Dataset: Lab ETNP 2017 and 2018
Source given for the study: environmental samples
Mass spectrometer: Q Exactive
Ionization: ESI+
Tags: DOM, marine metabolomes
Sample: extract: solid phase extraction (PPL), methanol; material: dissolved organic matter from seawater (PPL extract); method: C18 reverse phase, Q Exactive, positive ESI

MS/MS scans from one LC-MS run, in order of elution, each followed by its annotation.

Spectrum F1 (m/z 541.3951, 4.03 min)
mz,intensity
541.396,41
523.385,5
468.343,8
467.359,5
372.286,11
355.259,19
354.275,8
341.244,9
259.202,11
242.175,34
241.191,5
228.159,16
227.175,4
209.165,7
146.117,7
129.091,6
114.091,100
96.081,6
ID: C28H53N4O6+; most likely C28H52N4O6 as [M+H]+. No structure assigned. Class: Fatty Acyls.
Structure candidates for C28H52N4O6 [M+H]+, most likely first: 0.10 CCC(=O)NCCCCCC(=O)NCCCCCC(=O)NCCCCCC(=O)NCCCCCC(=O)OC (in silico) | 0.90 none of these
Peak assignments: 541.396 C28H53N4O6+ (precursor) | 523.385 C28H51N4O5+ (loss of H2O) | 468.343 C25H46N3O5+ (loss of C3H7NO) | 467.359 C25H47N4O4+ (loss of C3H6O2) | 372.286 C19H38N3O4+ | 355.259 C19H35N2O4+ | 354.275 C19H36N3O3+ | 341.244 C18H33N2O4+ | 259.202 C13H27N2O3+ | 242.175 C13H24NO3+ | 241.191 C13H25N2O2+ | 228.159 C12H22NO3+ | 227.175 C12H23N2O2+ | 209.165 C12H21N2O+ | 146.117 C7H16NO2+ | 129.091 C7H13O2+ | 114.091 C6H12NO+ | 96.081 C6H10N+

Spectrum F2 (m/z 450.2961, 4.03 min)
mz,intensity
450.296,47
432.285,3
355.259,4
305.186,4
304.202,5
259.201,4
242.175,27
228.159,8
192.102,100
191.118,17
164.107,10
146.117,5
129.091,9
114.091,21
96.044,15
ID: C24H40N3O5+; most likely C24H39N3O5 as [M+H]+. No structure assigned. Class: Fatty Acyls.
Peak assignments: 450.296 C24H40N3O5+ (precursor) | 355.259 C19H35N2O4+ (loss of C5H5NO) | 304.202 C17H26N3O2+ | 259.201 C13H27N2O3+ | 242.175 C13H24NO3+ | 228.159 C12H22NO3+ | 192.102 C11H14NO2+ | 191.118 C11H15N2O+ | 164.107 C10H14NO+ | 146.117 C7H16NO2+ | 129.091 C7H13O2+ | 114.091 C6H12NO+ | 96.044 C5H6NO+

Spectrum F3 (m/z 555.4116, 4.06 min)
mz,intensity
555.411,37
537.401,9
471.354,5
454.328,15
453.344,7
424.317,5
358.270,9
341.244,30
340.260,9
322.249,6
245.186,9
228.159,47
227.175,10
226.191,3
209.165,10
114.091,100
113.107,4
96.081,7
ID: C29H55N4O6+; most likely C29H54N4O6 as [M+H]+. No structure assigned.
Structure candidates for C29H54N4O6 [M+H]+, most likely first: 0.16 CCCCC(=O)NCCCCCC(=O)NCCCCCC(=O)NCCCCCC(=O)NCCCCCC(=O)O (in silico) | 0.84 none of these
Peak assignments: 555.411 C29H55N4O6+ (precursor) | 537.401 C29H53N4O5+ (loss of H2O) | 471.354 C24H47N4O5+ (loss of C5H8O) | 454.328 C24H44N3O5+ | 453.344 C24H45N4O4+ | 424.317 C23H42N3O4+ | 358.270 C18H36N3O4+ | 341.244 C18H33N2O4+ | 340.260 C18H34N3O3+ | 322.249 C18H32N3O2+ | 245.186 C12H25N2O3+ | 228.159 C12H22NO3+ | 227.175 C12H23N2O2+ | 209.165 C12H21N2O+ | 114.091 C6H12NO+ | 96.081 C6H10N+

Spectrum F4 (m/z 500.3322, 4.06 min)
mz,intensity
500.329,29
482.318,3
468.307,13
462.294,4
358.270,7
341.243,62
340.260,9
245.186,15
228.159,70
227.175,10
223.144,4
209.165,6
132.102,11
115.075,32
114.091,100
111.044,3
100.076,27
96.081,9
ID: C25H46N3O7+; most likely C25H45N3O7 as [M+H]+. No structure assigned. Class: Fatty Acyls.
Structure candidates for C25H45N3O7 [M+H]+, most likely first: 0.13 COC(=O)CCCCC(=O)NCCCCCC(=O)NCCCCCC(=O)NCCCCCC(=O)O (in silico) | 0.87 none of these
Peak assignments: 500.329 C25H46N3O7+ (precursor) | 468.307 C24H42N3O6+ (loss of CH4O) | 358.270 C18H36N3O4+ | 341.243 C18H33N2O4+ | 340.260 C18H34N3O3+ | 245.186 C12H25N2O3+ | 228.159 C12H22NO3+ | 227.175 C12H23N2O2+ | 209.165 C12H21N2O+ | 132.102 C6H14NO2+ | 115.075 C6H11O2+ | 114.091 C6H12NO+ | 100.076 C5H10NO+ | 96.081 C6H10N+

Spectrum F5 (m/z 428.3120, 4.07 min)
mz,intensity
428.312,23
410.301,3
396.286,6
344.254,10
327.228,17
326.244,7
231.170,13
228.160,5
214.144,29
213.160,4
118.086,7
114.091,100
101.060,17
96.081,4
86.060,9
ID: C22H42N3O5+; most likely C22H41N3O5 as [M+H]+. No structure assigned. Class: Fatty Acyls.
Peak assignments: 428.312 C22H42N3O5+ (precursor) | 396.286 C21H38N3O4+ (loss of CH4O) | 344.254 C17H34N3O4+ (loss of C5H8O) | 327.228 C17H31N2O4+ | 326.244 C17H32N3O3+ | 231.170 C11H23N2O3+ | 228.160 C12H22NO3+ | 214.144 C11H20NO3+ | 118.086 C5H12NO2+ | 114.091 C6H12NO+ | 101.060 C5H9O2+ | 86.060 C4H8NO+

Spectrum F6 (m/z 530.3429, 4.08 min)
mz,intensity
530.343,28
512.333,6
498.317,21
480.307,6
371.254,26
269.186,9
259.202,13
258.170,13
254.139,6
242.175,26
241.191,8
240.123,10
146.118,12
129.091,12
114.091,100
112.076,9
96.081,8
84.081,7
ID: C26H48N3O8+; most likely C26H47N3O8 as [M+H]+. No structure assigned.
Peak assignments: 530.343 C26H48N3O8+ (precursor) | 512.333 C26H46N3O7+ (loss of H2O) | 498.317 C25H44N3O7+ (loss of CH4O) | 480.307 C25H42N3O6+ (loss of CH6O2) | 371.254 C19H35N2O5+ | 269.186 C14H25N2O3+ | 259.202 C13H27N2O3+ | 258.170 C13H24NO4+ | 254.139 C13H20NO4+ | 242.175 C13H24NO3+ | 241.191 C13H25N2O2+ | 240.123 C12H18NO4+ | 146.118 C7H16NO2+ | 129.091 C7H13O2+ | 114.091 C6H12NO+ | 112.076 C6H10NO+ | 96.081 C6H10N+ | 84.081 C5H10N+

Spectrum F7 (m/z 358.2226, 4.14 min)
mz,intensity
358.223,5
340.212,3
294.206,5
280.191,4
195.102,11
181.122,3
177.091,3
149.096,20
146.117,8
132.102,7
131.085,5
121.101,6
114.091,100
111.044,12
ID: Ion formula probably C18H32NO6+.
Peak assignments: 358.223 C18H32NO6+ (precursor) | 294.206 C17H28NO3+ (loss of CH2O2 + H2O) | 195.102 C11H15O3+ | 149.096 C10H13O+ | 146.117 C7H16NO2+ | 132.102 C6H14NO2+ | 131.085 C10H11+ | 121.101 C9H13+ | 114.091 C6H12NO+ | 111.044 C6H7O2+

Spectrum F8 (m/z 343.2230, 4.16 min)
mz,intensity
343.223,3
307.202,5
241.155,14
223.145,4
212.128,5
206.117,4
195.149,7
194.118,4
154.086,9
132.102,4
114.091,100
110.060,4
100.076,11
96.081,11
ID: C17H31N2O5+; most likely C17H30N2O5 as [M+H]+. No structure assigned. Class: Carboxylic acids and derivatives.
Peak assignments: 343.223 C17H31N2O5+ (precursor) | 307.202 C17H27N2O3+ (loss of 2 H2O) | 241.155 C12H21N2O3+ | 212.128 C11H18NO3+ | 195.149 C11H19N2O+ | 154.086 C8H12NO2+ | 132.102 C6H14NO2+ | 114.091 C6H12NO+ | 110.060 C6H8NO+ | 100.076 C5H10NO+ | 96.081 C6H10N+

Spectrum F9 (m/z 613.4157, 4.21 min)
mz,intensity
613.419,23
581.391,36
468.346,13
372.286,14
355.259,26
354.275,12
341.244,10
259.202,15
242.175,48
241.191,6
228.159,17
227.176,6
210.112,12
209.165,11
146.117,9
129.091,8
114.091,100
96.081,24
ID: C31H57N4O8+; most likely C31H56N4O8 as [M+H]+. No structure assigned. Class: Fatty Acyls.
Peak assignments: 613.419 C31H57N4O8+ (precursor) | 581.391 C30H53N4O7+ (loss of CH4O) | 468.346 C30H46NO3+ | 372.286 C19H38N3O4+ | 355.259 C19H35N2O4+ | 354.275 C19H36N3O3+ | 341.244 C18H33N2O4+ | 259.202 C13H27N2O3+ | 242.175 C13H24NO3+ | 241.191 C13H25N2O2+ | 228.159 C12H22NO3+ | 227.176 C12H23N2O2+ | 210.112 C11H16NO3+ | 209.165 C12H21N2O+ | 146.117 C7H16NO2+ | 129.091 C7H13O2+ | 114.091 C6H12NO+ | 96.081 C6H10N+

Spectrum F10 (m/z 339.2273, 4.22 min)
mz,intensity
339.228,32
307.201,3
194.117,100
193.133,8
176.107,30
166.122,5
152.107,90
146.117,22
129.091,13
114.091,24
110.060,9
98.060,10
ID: Ion formula C18H31N2O4+; adduct and structure open. Class: Fatty Acyls.
Peak assignments: 339.228 C18H31N2O4+ (precursor) | 194.117 C11H16NO2+ | 193.133 C11H17N2O+ | 176.107 C11H14NO+ | 166.122 C10H16NO+ | 152.107 C9H14NO+ | 146.117 C7H16NO2+ | 129.091 C7H13O2+ | 114.091 C6H12NO+ | 110.060 C6H8NO+ | 98.060 C5H8NO+

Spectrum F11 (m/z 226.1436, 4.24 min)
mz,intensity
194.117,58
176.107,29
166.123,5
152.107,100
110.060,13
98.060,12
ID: Ion formula C12H20NO3+; adduct and structure open.
Peak assignments: 194.117 C11H16NO2+ (loss of CH4O) | 176.107 C11H14NO+ (loss of CH6O2) | 166.123 C10H16NO+ (loss of C2H4O2) | 152.107 C9H14NO+ (loss of C3H6O2) | 110.060 C6H8NO+ | 98.060 C5H8NO+

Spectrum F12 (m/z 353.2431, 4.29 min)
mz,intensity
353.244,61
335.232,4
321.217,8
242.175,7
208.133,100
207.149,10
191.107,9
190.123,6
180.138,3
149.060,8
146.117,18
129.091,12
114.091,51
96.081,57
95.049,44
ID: Ion formula C19H33N2O4+; adduct and structure open. Class: Fatty Acyls.
Peak assignments: 353.244 C19H33N2O4+ (precursor) | 321.217 C18H29N2O3+ (loss of CH4O) | 242.175 C13H24NO3+ | 208.133 C12H18NO2+ | 207.149 C12H19N2O+ | 191.107 C12H15O2+ | 190.123 C12H16NO+ | 149.060 C9H9O2+ | 146.117 C7H16NO2+ | 129.091 C7H13O2+ | 114.091 C6H12NO+ | 96.081 C6H10N+ | 95.049 C6H7O+

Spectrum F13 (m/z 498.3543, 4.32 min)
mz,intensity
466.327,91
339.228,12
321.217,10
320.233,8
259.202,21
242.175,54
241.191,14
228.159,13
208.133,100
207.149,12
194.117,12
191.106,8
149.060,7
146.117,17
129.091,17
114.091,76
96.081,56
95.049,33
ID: C26H48N3O6+; most likely C26H47N3O6 as [M+H]+. No structure assigned. Class: Fatty Acyls.
Peak assignments: 466.327 C25H44N3O5+ (loss of CH4O) | 339.228 C18H31N2O4+ | 321.217 C18H29N2O3+ | 320.233 C18H30N3O2+ | 259.202 C13H27N2O3+ | 242.175 C13H24NO3+ | 241.191 C13H25N2O2+ | 228.159 C12H22NO3+ | 208.133 C12H18NO2+ | 207.149 C12H19N2O+ | 194.117 C11H16NO2+ | 191.106 C12H15O2+ | 149.060 C9H9O2+ | 146.117 C7H16NO2+ | 129.091 C7H13O2+ | 114.091 C6H12NO+ | 96.081 C6H10N+ | 95.049 C6H7O+

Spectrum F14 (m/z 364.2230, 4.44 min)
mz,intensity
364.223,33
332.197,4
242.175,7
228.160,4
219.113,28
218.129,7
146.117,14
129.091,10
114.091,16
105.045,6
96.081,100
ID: C19H30N3O4+; most likely C19H29N3O4 as [M+H]+. No structure assigned. Class: Pyridines and derivatives.
Structure candidates for C19H29N3O4 [M+H]+, most likely first: 0.17 COC(=O)CCCCCNC(=O)CCCCCNC(=O)c1ccccn1 (in silico) | 0.83 none of these
Peak assignments: 364.223 C19H30N3O4+ (precursor) | 332.197 C18H26N3O3+ (loss of CH4O) | 242.175 C13H24NO3+ | 219.113 C12H15N2O2+ | 218.129 C12H16N3O+ | 146.117 C7H16NO2+ | 129.091 C7H13O2+ | 114.091 C6H12NO+ | 105.045 C6H5N2+ | 96.081 C6H10N+

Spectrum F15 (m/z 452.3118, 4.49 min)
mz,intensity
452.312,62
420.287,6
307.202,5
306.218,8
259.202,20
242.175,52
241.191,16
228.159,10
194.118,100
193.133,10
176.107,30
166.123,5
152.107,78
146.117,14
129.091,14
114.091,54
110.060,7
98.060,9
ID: C24H42N3O5+; most likely C24H41N3O5 as [M+H]+. No structure assigned.
Peak assignments: 452.312 C24H42N3O5+ (precursor) | 420.287 C23H38N3O4+ (loss of CH4O) | 307.202 C17H27N2O3+ | 306.218 C17H28N3O2+ | 259.202 C13H27N2O3+ | 242.175 C13H24NO3+ | 241.191 C13H25N2O2+ | 228.159 C12H22NO3+ | 194.118 C11H16NO2+ | 193.133 C11H17N2O+ | 176.107 C11H14NO+ | 166.123 C10H16NO+ | 152.107 C9H14NO+ | 146.117 C7H16NO2+ | 129.091 C7H13O2+ | 114.091 C6H12NO+ | 110.060 C6H8NO+ | 98.060 C5H8NO+

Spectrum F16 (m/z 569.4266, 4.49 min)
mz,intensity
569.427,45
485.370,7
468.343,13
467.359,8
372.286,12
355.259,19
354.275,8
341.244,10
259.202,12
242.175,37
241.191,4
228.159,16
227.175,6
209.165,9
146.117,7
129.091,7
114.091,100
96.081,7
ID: C30H57N4O6+; most likely C30H56N4O6 as [M+H]+. No structure assigned. Class: Fatty Acyls.
Structure candidates for C30H56N4O6 [M+H]+, most likely first: 0.14 CCCCC(=O)NCCCCCC(=O)NCCCCCC(=O)NCCCCCC(=O)NCCCCCC(=O)OC (in silico) | 0.86 none of these
Peak assignments: 569.427 C30H57N4O6+ (precursor) | 485.370 C25H49N4O5+ (loss of C5H8O) | 468.343 C25H46N3O5+ | 467.359 C25H47N4O4+ | 372.286 C19H38N3O4+ | 355.259 C19H35N2O4+ | 354.275 C19H36N3O3+ | 341.244 C18H33N2O4+ | 259.202 C13H27N2O3+ | 242.175 C13H24NO3+ | 241.191 C13H25N2O2+ | 228.159 C12H22NO3+ | 227.175 C12H23N2O2+ | 209.165 C12H21N2O+ | 146.117 C7H16NO2+ | 129.091 C7H13O2+ | 114.091 C6H12NO+ | 96.081 C6H10N+

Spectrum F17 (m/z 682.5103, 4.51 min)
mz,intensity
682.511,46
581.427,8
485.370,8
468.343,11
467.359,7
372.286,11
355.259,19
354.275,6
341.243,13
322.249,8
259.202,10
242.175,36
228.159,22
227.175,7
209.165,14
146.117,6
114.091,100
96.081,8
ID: C36H68N5O7+; most likely C36H67N5O7 as [M+H]+. No structure assigned. Class: Fatty Acyls.
Peak assignments: 682.511 C36H68N5O7+ (precursor) | 581.427 C31H57N4O6+ | 485.370 C25H49N4O5+ | 468.343 C25H46N3O5+ | 467.359 C25H47N4O4+ | 372.286 C19H38N3O4+ | 355.259 C19H35N2O4+ | 354.275 C19H36N3O3+ | 341.243 C18H33N2O4+ | 322.249 C18H32N3O2+ | 259.202 C13H27N2O3+ | 242.175 C13H24NO3+ | 228.159 C12H22NO3+ | 227.175 C12H23N2O2+ | 209.165 C12H21N2O+ | 146.117 C7H16NO2+ | 114.091 C6H12NO+ | 96.081 C6H10N+

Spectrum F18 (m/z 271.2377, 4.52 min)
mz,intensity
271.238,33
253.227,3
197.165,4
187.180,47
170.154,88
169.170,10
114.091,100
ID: C15H31N2O2+; most likely C15H30N2O2 as [M+H]+. No structure assigned. Class: Fatty Acyls.
Structure candidates for C15H30N2O2 [M+H]+, most likely first: 0.08 CC(C)CNC(=O)CCCCCNC(=O)CC(C)C (in silico) | 0.04 CCCCNC(=O)CCCCCNC(=O)CCCC (in silico) | 0.88 none of these
Peak assignments: 271.238 C15H31N2O2+ (precursor) | 197.165 C11H21N2O+ (loss of C4H10O) | 187.180 C10H23N2O+ (loss of C5H8O) | 170.154 C10H20NO+ | 169.170 C10H21N2+ | 114.091 C6H12NO+

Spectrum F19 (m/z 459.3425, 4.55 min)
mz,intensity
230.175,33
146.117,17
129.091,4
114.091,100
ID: Ion formula C24H47N2O6+; adduct and structure open.
Structure candidates for C12H23NO3 [2M+H]+, most likely first: 0.29 6-(hexanoylamino)hexanoic acid, CCCCCC(=O)NCCCCCC(=O)O | 0.08 methyl 6-(pentanoylamino)hexanoate, CCCCC(=O)NCCCCCC(=O)OC | 0.06 6-(4-methylpentanoylamino)hexanoic acid, CC(C)CCC(=O)NCCCCCC(=O)O | 0.05 6-(3-methylpentanoylamino)hexanoic acid, CCC(C)CC(=O)NCCCCCC(=O)O | 0.52 none of these
Peak assignments: 230.175 C12H24NO3+ | 146.117 C7H16NO2+ | 114.091 C6H12NO+

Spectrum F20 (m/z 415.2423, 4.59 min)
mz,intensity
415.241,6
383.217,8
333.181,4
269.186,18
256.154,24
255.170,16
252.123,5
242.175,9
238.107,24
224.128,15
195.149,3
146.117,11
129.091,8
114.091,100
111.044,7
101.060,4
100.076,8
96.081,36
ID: C20H35N2O7+; most likely C20H34N2O7 as [M+H]+. No structure assigned. Class: Carboxylic acids and derivatives.
Peak assignments: 415.241 C20H35N2O7+ (precursor) | 383.217 C19H31N2O6+ (loss of CH4O) | 269.186 C14H25N2O3+ | 256.154 C13H22NO4+ | 255.170 C13H23N2O3+ | 252.123 C13H18NO4+ | 242.175 C13H24NO3+ | 238.107 C12H16NO4+ | 224.128 C12H18NO3+ | 146.117 C7H16NO2+ | 129.091 C7H13O2+ | 114.091 C6H12NO+ | 111.044 C6H7O2+ | 100.076 C5H10NO+ | 96.081 C6H10N+

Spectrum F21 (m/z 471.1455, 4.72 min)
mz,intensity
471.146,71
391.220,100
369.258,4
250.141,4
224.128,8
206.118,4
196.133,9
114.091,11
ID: Unassigned.

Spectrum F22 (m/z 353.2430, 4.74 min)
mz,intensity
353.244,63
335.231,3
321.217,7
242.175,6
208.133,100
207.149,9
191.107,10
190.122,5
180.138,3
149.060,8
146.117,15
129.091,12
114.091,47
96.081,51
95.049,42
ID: C19H33N2O4+; most likely C19H32N2O4 as [M+H]+. No structure assigned. Class: Fatty Acyls.
Peak assignments: 353.244 C19H33N2O4+ (precursor) | 321.217 C18H29N2O3+ (loss of CH4O) | 242.175 C13H24NO3+ | 208.133 C12H18NO2+ | 207.149 C12H19N2O+ | 191.107 C12H15O2+ | 190.122 C12H16NO+ | 149.060 C9H9O2+ | 146.117 C7H16NO2+ | 129.091 C7H13O2+ | 114.091 C6H12NO+ | 96.081 C6H10N+ | 95.049 C6H7O+

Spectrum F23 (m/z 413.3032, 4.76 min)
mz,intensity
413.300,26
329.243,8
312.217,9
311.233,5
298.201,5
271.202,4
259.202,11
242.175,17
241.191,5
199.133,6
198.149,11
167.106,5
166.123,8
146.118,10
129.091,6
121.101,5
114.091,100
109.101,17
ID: Ion formula C22H41N2O5+; adduct and structure open.
Peak assignments: 413.300 C22H41N2O5+ (precursor) | 329.243 C17H33N2O4+ (loss of C5H8O) | 312.217 C17H30NO4+ | 311.233 C17H31N2O3+ | 298.201 C16H28NO4+ | 271.202 C14H27N2O3+ | 259.202 C13H27N2O3+ | 242.175 C13H24NO3+ | 241.191 C13H25N2O2+ | 199.133 C11H19O3+ | 198.149 C11H20NO2+ | 167.106 C10H15O2+ | 166.123 C10H16NO+ | 146.118 C7H16NO2+ | 129.091 C7H13O2+ | 121.101 C9H13+ | 114.091 C6H12NO+ | 109.101 C8H13+

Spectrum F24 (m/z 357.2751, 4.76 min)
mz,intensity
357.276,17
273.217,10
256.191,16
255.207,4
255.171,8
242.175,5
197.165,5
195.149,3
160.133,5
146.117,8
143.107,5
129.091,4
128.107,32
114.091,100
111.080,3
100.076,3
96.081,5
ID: C19H37N2O4+; most likely C19H36N2O4 as [M+H]+. No structure assigned. Class: Fatty Acyls.
Peak assignments: 357.276 C19H37N2O4+ (precursor) | 273.217 C14H29N2O3+ (loss of C5H8O) | 256.191 C14H26NO3+ | 255.171 C13H23N2O3+ | 242.175 C13H24NO3+ | 197.165 C11H21N2O+ | 160.133 C8H18NO2+ | 146.117 C7H16NO2+ | 143.107 C8H15O2+ | 129.091 C7H13O2+ | 128.107 C7H14NO+ | 114.091 C6H12NO+ | 96.081 C6H10N+

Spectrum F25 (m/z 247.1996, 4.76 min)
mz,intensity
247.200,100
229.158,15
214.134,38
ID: No confident match or formula.

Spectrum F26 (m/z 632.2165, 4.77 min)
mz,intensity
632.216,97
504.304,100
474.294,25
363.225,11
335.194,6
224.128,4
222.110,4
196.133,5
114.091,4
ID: Unassigned.

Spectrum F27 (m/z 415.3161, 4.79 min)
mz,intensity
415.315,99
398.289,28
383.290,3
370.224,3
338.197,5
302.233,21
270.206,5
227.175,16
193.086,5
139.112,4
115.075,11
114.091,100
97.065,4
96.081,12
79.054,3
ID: Ion formula probably C22H43N2O5+.
Peak assignments: 415.315 C22H43N2O5+ (precursor) | 398.289 C22H40NO5+ (loss of NH3) | 302.233 C16H32NO4+ | 270.206 C15H28NO3+ | 227.175 C12H23N2O2+ | 193.086 C11H13O3+ | 115.075 C6H11O2+ | 114.091 C6H12NO+ | 96.081 C6H10N+

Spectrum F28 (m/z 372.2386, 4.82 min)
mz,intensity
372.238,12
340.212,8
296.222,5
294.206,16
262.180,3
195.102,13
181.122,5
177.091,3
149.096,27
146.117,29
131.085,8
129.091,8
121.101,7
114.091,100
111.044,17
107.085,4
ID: C19H34NO6+; most likely C19H33NO6 as [M+H]+. No structure assigned. Class: Fatty Acyls.
Peak assignments: 372.238 C19H34NO6+ (precursor) | 340.212 C18H30NO5+ (loss of CH4O) | 296.222 C17H30NO3+ (loss of C2H4O3) | 294.206 C17H28NO3+ (loss of C2H6O3) | 195.102 C11H15O3+ | 181.122 C11H17O2+ | 149.096 C10H13O+ | 146.117 C7H16NO2+ | 131.085 C10H11+ | 129.091 C7H13O2+ | 121.101 C9H13+ | 114.091 C6H12NO+ | 111.044 C6H7O2+

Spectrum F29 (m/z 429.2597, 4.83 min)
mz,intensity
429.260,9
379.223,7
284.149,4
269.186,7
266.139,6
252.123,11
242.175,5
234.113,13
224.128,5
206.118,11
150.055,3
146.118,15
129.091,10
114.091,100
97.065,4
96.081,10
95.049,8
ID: C21H37N2O7+; most likely C21H36N2O7 as [M+H]+. No structure assigned.
Peak assignments: 429.260 C21H37N2O7+ (precursor) | 379.223 C20H31N2O5+ (loss of CH6O2) | 269.186 C14H25N2O3+ | 266.139 C14H20NO4+ | 252.123 C13H18NO4+ | 242.175 C13H24NO3+ | 234.113 C13H16NO3+ | 224.128 C12H18NO3+ | 206.118 C12H16NO2+ | 146.118 C7H16NO2+ | 129.091 C7H13O2+ | 114.091 C6H12NO+ | 96.081 C6H10N+ | 95.049 C6H7O+
